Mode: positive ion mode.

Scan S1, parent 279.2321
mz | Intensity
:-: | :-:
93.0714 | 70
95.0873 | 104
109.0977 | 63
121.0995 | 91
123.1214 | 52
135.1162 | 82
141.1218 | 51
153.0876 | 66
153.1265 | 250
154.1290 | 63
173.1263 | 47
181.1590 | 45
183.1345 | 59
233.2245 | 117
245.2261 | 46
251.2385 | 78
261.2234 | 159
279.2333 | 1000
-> Composition C18H31O2+; not identified further. Elutes at 6.4 min.
Peak assignments: 93.0714 C7H9+; 95.0873 C7H11+; 121.0995 C9H13+; 135.1162 C10H15+; 153.1265 C10H17O+; 181.1590 C12H21O+ loss of C6H10O; 233.2245 C17H29+ loss of CH2O2; 251.2385 C17H31O+ loss of CO; 261.2234 C18H29O+ loss of H2O; 279.2333 C18H31O2+ precursor

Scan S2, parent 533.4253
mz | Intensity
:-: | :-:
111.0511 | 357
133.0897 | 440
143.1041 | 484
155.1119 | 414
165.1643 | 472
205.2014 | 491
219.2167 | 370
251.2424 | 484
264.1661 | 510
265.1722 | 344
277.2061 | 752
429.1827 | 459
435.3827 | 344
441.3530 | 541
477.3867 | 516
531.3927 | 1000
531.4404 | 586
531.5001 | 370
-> Unassigned. Elutes at 8.9 min.

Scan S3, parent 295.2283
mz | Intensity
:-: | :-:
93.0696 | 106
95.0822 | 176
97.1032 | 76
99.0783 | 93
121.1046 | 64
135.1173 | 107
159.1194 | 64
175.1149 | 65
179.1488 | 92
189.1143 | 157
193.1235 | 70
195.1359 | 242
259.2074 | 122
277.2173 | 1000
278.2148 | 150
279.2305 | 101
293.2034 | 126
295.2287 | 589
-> Composition C18H31O3+; not identified further. Class: Fatty Acyls. Elutes at 6.0 min.
Peak assignments: 93.0696 C7H9+; 135.1173 C10H15+; 193.1235 C12H17O2+; 259.2074 C18H27O+ loss of 2 H2O; 277.2173 C18H29O2+ loss of H2O; 295.2287 C18H31O3+ precursor

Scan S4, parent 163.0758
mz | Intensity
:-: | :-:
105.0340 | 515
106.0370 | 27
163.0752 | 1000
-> Composition C10H11O2+; not identified further. Elutes at 4.1 min.
Chance of each structure: Allyl benzoate, C=CCOC(=O)c1ccccc1 as [M+H]+, p=0.38; Benzoylacetone, CC(=O)CC(=O)c1ccccc1 as [M+H]+, p=0.11; 3-hydroxypropyl benzoate, O=C(OCCCO)c1ccccc1 as [M+H-H2O]+, p=0.06; none of these, p=0.45
Peak assignments: 105.0340 C7H5O+ loss of C3H6O; 163.0752 C10H11O2+ precursor

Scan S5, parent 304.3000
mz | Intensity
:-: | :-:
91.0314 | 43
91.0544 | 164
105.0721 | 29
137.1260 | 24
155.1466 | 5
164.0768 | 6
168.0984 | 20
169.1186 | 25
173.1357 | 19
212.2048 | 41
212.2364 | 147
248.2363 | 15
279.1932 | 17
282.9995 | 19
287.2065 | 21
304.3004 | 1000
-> Composition C21H38N+; not identified further. Class: Benzene and substituted derivatives. Elutes at 5.9 min.
Peak assignments: 91.0544 C7H7+; 212.2364 C14H30N+ loss of C7H8; 248.2363 C17H30N+ loss of C4H8; 304.3004 C21H38N+ precursor

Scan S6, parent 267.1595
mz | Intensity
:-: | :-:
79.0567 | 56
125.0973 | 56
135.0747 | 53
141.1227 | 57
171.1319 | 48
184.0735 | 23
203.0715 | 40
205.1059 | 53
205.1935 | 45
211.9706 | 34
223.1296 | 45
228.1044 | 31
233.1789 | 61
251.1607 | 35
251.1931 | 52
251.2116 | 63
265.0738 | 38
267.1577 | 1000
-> Unassigned. Elutes at 5.2 min.

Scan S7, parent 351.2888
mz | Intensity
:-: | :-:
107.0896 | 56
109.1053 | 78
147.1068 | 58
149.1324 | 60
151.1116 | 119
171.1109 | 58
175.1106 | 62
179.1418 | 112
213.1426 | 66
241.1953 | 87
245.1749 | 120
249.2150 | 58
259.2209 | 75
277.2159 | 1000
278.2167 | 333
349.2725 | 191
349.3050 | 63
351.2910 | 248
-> Composition C22H39O3+; not identified further. Elutes at 7.8 min.
Peak assignments: 149.1324 C11H17+; 151.1116 C10H15O+; 175.1106 C12H15O+; 179.1418 C12H19O+; 277.2159 C18H29O2+ loss of C4H10O; 351.2910 C22H39O3+ precursor

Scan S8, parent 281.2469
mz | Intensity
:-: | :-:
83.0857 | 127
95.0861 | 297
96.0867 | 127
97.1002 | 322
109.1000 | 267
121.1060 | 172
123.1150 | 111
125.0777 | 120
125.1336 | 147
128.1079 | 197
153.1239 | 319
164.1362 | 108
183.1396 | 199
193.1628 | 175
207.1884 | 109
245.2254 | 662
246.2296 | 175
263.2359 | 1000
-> Composition C18H33O2+; not identified further. Elutes at 6.8 min.
Peak assignments: 83.0857 C6H11+; 95.0861 C7H11+; 97.1002 C7H13+; 109.1000 C8H13+; 125.1336 C9H17+; 183.1396 C11H19O2+ loss of C7H14; 245.2254 C18H29+ loss of 2 H2O; 263.2359 C18H31O+ loss of H2O

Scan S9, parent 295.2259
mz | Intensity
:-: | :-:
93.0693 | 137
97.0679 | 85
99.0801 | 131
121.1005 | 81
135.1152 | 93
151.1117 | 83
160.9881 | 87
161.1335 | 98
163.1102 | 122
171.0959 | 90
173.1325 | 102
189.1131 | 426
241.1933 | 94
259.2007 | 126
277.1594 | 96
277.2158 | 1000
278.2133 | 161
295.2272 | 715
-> Composition C18H31O3+; not identified further. Class: Fatty Acyls. Elutes at 4.2 min.
Peak assignments: 93.0693 C7H9+; 99.0801 C6H11O+; 121.1005 C9H13+; 135.1152 C10H15+; 151.1117 C10H15O+; 161.1335 C12H17+; 163.1102 C11H15O+; 241.1933 C18H25+ loss of 3 H2O; 277.2158 C18H29O2+ loss of H2O; 295.2272 C18H31O3+ precursor

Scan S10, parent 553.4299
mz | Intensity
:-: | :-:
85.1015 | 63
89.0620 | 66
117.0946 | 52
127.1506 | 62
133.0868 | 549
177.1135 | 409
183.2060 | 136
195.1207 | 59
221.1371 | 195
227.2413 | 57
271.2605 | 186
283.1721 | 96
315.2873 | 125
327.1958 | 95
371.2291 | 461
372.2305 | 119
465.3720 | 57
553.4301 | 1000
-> C29H61O9+; most likely C29H60O9 as [M+H]+. No structure assigned. Elutes at 6.7 min.
Chance of each structure for C29H60O9 [M+H]+: CCCCCCCCCCCCCOCCOCCOCCOCCOCCOCCOCCOCCO, p=0.36; CC(C)CCCCCCCCCCOCCOCCOCCOCCOCCOCCOCCOCCO, p=0.05; none of these, p=0.59
Peak assignments: 85.1015 C6H13+; 133.0868 C6H13O3+; 177.1135 C8H17O4+; 195.1207 C8H19O5+; 221.1371 C10H21O5+; 271.2605 C17H35O2+; 315.2873 C19H39O3+; 371.2291 C16H35O9+; 553.4301 C29H61O9+ precursor

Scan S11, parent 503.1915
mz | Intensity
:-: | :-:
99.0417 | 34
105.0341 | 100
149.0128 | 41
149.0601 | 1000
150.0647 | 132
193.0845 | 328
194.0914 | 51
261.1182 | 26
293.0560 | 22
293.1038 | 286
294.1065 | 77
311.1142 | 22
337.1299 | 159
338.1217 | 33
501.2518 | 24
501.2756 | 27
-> C26H31O10+; most likely C26H30O10 as [M+H]+. No structure assigned. Elutes at 5.6 min.
Chance of each structure for C26H30O10 [M+H]+: O=C(CCC(=O)OCCOCCOC(=O)c1ccccc1)OCCOCCOC(=O)c1ccccc1 (in silico), p=0.22; none of these, p=0.78
Peak assignments: 105.0341 C7H5O+; 149.0601 C9H9O2+; 193.0845 C11H13O3+; 293.1038 C15H17O6+; 337.1299 C17H21O7+

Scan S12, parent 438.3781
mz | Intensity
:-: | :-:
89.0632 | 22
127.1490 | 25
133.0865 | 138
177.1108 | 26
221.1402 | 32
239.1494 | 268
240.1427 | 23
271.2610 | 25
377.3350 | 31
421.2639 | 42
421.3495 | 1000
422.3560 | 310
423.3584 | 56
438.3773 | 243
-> C23H52NO6+; most likely C23H48O6 as [M+NH4]+. No structure assigned. Class: Organooxygen compounds. Elutes at 6.9 min.
Chance of each structure for C23H48O6 [M+NH4]+: 2-[2-[2-[2-(2-tridecoxyethoxy)ethoxy]ethoxy]ethoxy]ethanol, CCCCCCCCCCCCCOCCOCCOCCOCCOCCO, p=0.37; CCCCCCCCCCC(C)COCCOCCOCCOCCOCCO (in silico), p=0.03; none of these, p=0.60
Peak assignments: 239.1494 C10H23O6+; 421.3495 C23H49O6+ loss of NH3; 438.3773 C23H52NO6+ precursor

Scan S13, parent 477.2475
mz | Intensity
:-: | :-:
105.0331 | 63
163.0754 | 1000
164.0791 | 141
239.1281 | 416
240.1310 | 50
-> Composition C26H37O8+; not identified further. Class: Benzene and substituted derivatives. Elutes at 4.0 min.
Chance of each structure for C13H18O4 [2M+H]+: 1-(2-hydroxypropoxy)propan-2-yl benzoate, CC(O)COCC(C)OC(=O)c1ccccc1, p=0.30; 3-(3-hydroxypropoxy)propyl benzoate, O=C(OCCCOCCCO)c1ccccc1, p=0.12; 1-(1-hydroxypropan-2-yloxy)propan-2-yl benzoate, CC(CO)OCC(C)OC(=O)c1ccccc1, p=0.08; 2-(2-hydroxypropoxy)propyl benzoate, CC(O)COC(C)COC(=O)c1ccccc1, p=0.07; none of these, p=0.43
Peak assignments: 105.0331 C7H5O+; 163.0754 C10H11O2+; 239.1281 C13H19O4+

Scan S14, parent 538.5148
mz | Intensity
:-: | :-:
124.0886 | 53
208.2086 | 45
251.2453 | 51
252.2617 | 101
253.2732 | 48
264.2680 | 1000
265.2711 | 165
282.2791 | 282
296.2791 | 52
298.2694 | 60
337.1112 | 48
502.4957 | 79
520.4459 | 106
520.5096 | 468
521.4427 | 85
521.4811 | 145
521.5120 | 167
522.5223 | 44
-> Head-group and chain ions give ceramide: Cer 18:1;O2/16:0, C34H67NO3, [M+H]+. Double-bond positions are not determined. Elutes at 9.9 min.
Peak assignments: 264.2680 C18H34N+; 282.2791 C18H36NO+; 502.4957 C34H64NO+ loss of 2 H2O; 520.5096 C34H66NO2+ loss of H2O

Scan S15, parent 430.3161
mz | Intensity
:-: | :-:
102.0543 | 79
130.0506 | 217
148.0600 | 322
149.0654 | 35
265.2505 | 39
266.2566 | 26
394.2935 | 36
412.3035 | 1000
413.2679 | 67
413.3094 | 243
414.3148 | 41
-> C23H44NO6+; most likely C23H43NO6 as [M+H]+. No structure assigned. Class: Carboxylic acids and derivatives. Elutes at 5.6 min.
Chance of each structure for C23H43NO6 [M+H]+: 2-(12-hydroxyoctadecanoylamino)pentanedioic acid, CCCCCCC(O)CCCCCCCCCCC(=O)NC(CCC(=O)O)C(=O)O, p=0.30; 3-hydroxyoctadecanoyl glutamic acid, CCCCCCCCCCCCCCCC(O)CC(=O)NC(CCC(=O)O)C(=O)O (in silico), p=0.09; none of these, p=0.61
Peak assignments: 102.0543 C4H8NO2+; 130.0506 C5H8NO3+; 148.0600 C5H10NO4+; 412.3035 C23H42NO5+ loss of H2O

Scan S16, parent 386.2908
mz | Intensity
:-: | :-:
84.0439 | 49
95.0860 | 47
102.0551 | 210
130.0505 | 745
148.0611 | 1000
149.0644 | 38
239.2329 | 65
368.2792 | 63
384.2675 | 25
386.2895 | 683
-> Level 2: C21H39NO5 | [M+H]+ | CCCCCCCCCCCCCCCC(=O)NC(CCC(=O)O)C(=O)O Chain isomers are possible. Elutes at 6.4 min.
Peak assignments: 84.0439 C4H6NO+; 95.0860 C7H11+; 102.0551 C4H8NO2+; 130.0505 C5H8NO3+; 148.0611 C5H10NO4+; 386.2895 C21H40NO5+ precursor

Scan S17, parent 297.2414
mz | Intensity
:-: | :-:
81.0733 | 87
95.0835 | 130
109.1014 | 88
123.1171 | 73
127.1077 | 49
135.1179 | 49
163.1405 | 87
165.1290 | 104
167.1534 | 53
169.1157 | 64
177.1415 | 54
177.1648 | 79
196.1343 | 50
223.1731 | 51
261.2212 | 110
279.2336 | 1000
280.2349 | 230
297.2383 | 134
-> Composition C18H33O3+; not identified further. Elutes at 4.8 min.
Peak assignments: 109.1014 C8H13+; 123.1171 C9H15+; 135.1179 C10H15+; 165.1290 C11H17O+; 177.1648 C13H21+; 261.2212 C18H29O+ loss of 2 H2O; 279.2336 C18H31O2+ loss of H2O

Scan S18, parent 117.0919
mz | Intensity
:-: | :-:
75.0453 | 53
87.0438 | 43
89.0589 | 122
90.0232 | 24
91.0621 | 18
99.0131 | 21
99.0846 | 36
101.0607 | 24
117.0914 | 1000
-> C6H13O2+; most likely C6H12O2 as [M+H]+. No structure assigned. Class: Fatty Acyls. Elutes at 3.4 min.
Chance of each structure for C6H12O2 [M+H]+: hexanoate, CCCCCC(=O)O, p=0.37; 4-Methylvaleric acid, CC(C)CCC(=O)O, p=0.07; 2-Methylvaleric Acid, CCCC(C)C(=O)O, p=0.04; 2,2-dimethylbutyric acid, CCC(C)(C)C(=O)O, p=0.03; 2-ethylbutyric acid, CCC(CC)C(=O)O, p=0.03; none of these, p=0.46
Peak assignments: 75.0453 C3H7O2+ loss of C3H6; 87.0438 C4H7O2+ loss of C2H6; 89.0589 C4H9O2+ loss of C2H4; 101.0607 C5H9O2+ loss of CH4; 117.0914 C6H13O2+ precursor

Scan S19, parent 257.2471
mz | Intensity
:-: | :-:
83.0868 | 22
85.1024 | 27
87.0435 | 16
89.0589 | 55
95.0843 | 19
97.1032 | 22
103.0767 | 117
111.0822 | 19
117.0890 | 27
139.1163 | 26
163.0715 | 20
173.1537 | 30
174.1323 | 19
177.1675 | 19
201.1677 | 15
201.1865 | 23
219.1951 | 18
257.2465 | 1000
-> Composition C16H33O2+; not identified further. Elutes at 7.6 min.
Chance of each structure for C16H32O2 [M+H]+: Methyl pentadecanoate, CCCCCCCCCCCCCCC(=O)OC, p=0.46; Palmitic acid, CCCCCCCCCCCCCCCC(=O)O, p=0.03; Ethyl myristate, CCCCCCCCCCCCCC(=O)OCC, p=0.03; none of these, p=0.48
Peak assignments: 83.0868 C6H11+; 85.1024 C6H13+; 87.0435 C4H7O2+; 95.0843 C7H11+; 103.0767 C5H11O2+; 111.0822 C7H11O+; 173.1537 C10H21O2+ loss of C6H12; 201.1865 C12H25O2+ loss of C4H8; 257.2465 C16H33O2+ precursor

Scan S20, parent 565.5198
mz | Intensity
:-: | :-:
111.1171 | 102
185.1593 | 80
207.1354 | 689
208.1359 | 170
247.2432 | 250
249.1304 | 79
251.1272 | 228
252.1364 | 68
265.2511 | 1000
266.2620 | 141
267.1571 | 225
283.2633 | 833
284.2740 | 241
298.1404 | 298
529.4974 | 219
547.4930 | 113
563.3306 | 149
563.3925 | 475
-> Composition C36H69O4+; not identified further. Class: Fatty Acyls. Elutes at 7.8 min.
Peak assignments: 111.1171 C8H15+; 247.2432 C18H31+; 265.2511 C18H33O+; 283.2633 C18H35O2+; 529.4974 C36H65O2+ loss of 2 H2O

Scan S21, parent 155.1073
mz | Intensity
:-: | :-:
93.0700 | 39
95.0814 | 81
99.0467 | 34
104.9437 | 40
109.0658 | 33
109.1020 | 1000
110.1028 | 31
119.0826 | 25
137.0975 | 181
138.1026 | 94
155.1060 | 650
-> C9H15O2+; most likely C9H14O2 as [M+H]+. No structure assigned. Elutes at 4.3 min.
Chance of each structure for C9H14O2 [M+H]+: 2-nonen-4-olide, CCCCCC1C=CC(=O)O1, p=0.43; 2-butan-2-yl-2,3-dihydropyran-6-one, CCC(C)C1CC=CC(=O)O1, p=0.05; 2-butyl-3-methyl-2H-furan-5-one, CCCCC1OC(=O)C=C1C, p=0.03; none of these, p=0.49
Peak assignments: 109.1020 C8H13+ loss of CH2O2; 137.0975 C9H13O+ loss of H2O; 155.1060 C9H15O2+ precursor

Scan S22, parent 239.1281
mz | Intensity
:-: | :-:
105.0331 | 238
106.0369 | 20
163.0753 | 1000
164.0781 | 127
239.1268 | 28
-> C13H19O4+; most likely C13H18O4 as [M+H]+. No structure assigned. Class: Benzene and substituted derivatives. Elutes at 3.9 min.
Chance of each structure for C13H18O4 [M+H]+: 1-(2-hydroxypropoxy)propan-2-yl benzoate, CC(O)COCC(C)OC(=O)c1ccccc1, p=0.30; 3-(3-hydroxypropoxy)propyl benzoate, O=C(OCCCOCCCO)c1ccccc1, p=0.12; 2-(2-hydroxypropoxy)propyl benzoate, CC(O)COC(C)COC(=O)c1ccccc1, p=0.06; 1-(1-hydroxypropan-2-yloxy)propan-2-yl benzoate, CC(CO)OCC(C)OC(=O)c1ccccc1, p=0.06; 2-(1-hydroxypropan-2-yloxy)propyl benzoate, CC(CO)OC(C)COC(=O)c1ccccc1, p=0.03; none of these, p=0.43
Peak assignments: 105.0331 C7H5O+; 163.0753 C10H11O2+ loss of C3H8O2; 239.1268 C13H19O4+ precursor

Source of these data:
Organism or sample type: Homo sapiens
Mass spectrometer: maXis
Preparation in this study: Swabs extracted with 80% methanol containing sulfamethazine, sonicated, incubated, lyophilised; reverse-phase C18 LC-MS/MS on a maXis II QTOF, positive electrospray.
This injection: treatment: decomposition of donor body outdoors; material: skin swab; method: reverse phase C18, positive ESI, maXis II; extract: 80% methanol; clinical group: deceased
Study: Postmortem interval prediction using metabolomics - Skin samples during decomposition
